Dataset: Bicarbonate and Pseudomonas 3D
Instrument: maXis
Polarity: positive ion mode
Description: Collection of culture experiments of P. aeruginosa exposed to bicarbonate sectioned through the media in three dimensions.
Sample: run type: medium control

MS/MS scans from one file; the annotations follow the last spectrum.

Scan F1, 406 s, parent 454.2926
Big peaks (over 30%): 313.2747 [C19H37O3+]. Mid-size peaks (5 to 30%): 83.0857 [C6H11+] / 97.0973 / 107.0514 / 111.0408 / 111.0806 [C7H11O+] / 209.0584 / 239.2360 [C16H31O+] / 253.1824 / 282.2790 [C18H36NO+] / 283.2831 / 284.1947 / 314.2776 / 315.2771.
Scan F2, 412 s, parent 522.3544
Big peaks (over 30%): 184.0724 [C5H15NO4P+]. Mid-size peaks (5 to 30%): 86.0969 [C5H12N+] / 124.9988 [C2H6O4P+] / 140.9036 / 185.0761 / 299.1539 / 375.1888. Small peaks (up to 5%): 143.1018 / 149.1324 [C11H17+] / 215.0556 / 258.1050 / 301.1375 / 328.1468 / 409.2887 [C24H42O3P+].
Scan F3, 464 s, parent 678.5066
Big peaks (over 30%): 523.4719 [C33H63O4+] / 524.4771. Mid-size peaks (5 to 30%): 95.0844 [C7H11+] / 97.1004 [C7H13+] / 111.1152 / 125.1315 [C9H17+] / 137.1317 [C10H17+] / 184.0717 [C5H15NO4P+] / 299.2605 / 525.4819. Small peaks (up to 5%): 78.9177 / 83.0858 [C6H11+] / 138.1334 / 436.2859.
Scan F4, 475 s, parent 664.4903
Big peaks (over 30%): 509.4579 [C32H61O4+] / 523.4730 [C33H63O4+] / 524.4728. Mid-size peaks (5 to 30%): 79.0519 / 95.0864 [C7H11+] / 109.0983 / 138.1402 / 211.2002 / 321.2354 / 350.2653 / 366.2950 / 383.2014 / 510.4621 / 511.4826.
Scan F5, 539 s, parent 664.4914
Big peaks (over 30%): 509.4548 [C32H61O4+] / 510.4647 / 523.4701 [C33H63O4+] / 524.4777. Mid-size peaks (5 to 30%): 81.0707 [C6H9+] / 95.0849 [C7H11+] / 109.0993 / 111.1163 [C8H15+] / 137.1337 / 264.2630 / 502.4933 / 520.5129 / 523.5302 / 525.4807.
Scan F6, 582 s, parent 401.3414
Big peaks (over 30%): 135.1166 [C10H15+] / 147.1163 [C11H15+] / 159.1161 [C12H15+] / 175.1120 [C12H15O+] / 189.1315 / 383.3315 [C27H43O+] / 401.3402 [precursor]. Mid-size peaks (5 to 30%): 95.0844 [C7H11+] / 109.1002 [C8H13+] / 123.1180 / 157.1003 [C12H13+] / 183.1193 / 264.2668 / 296.2936.
Scan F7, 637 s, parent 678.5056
Big peaks (over 30%): 523.4695 [C33H63O4+] / 524.4752 / 537.4898 [C34H65O4+]. Mid-size peaks (5 to 30%): 81.0687 [C6H9+] / 97.1012 [C7H13+] / 111.1153 / 137.1333 [C10H17+] / 169.0447 / 195.0959 / 223.1289 / 484.3407 [C23H51NO7P+] / 493.3678 [C26H54O6P+] / 538.4916 / 579.5388.

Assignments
F1 (454.2926): Ion formula C21H45NO7P+; adduct and structure open.
F2 (522.3544): Ion formula C26H53NO7P+; adduct and structure open.
F3 (678.5066): Ion formula C36H73NO8P+; adduct and structure open. Class: Glycerophospholipids.
F4 (664.4903): Lipid: PE 30:0 (C35H70NO8P, [M+H]+).
F5 (664.4914): [M+H]+ of PE 30:0, C35H70NO8P (rule-based lipid annotation). Sum composition; the individual chains are not resolved.
F6 (401.3414): Ion formula C27H45O2+; adduct and structure open.
F7 (678.5056): PE 31:0, C36H72NO8P, [M+H]+; phosphatidylethanolamine by its class-specific fragments. Sum composition; the individual chains are not resolved.
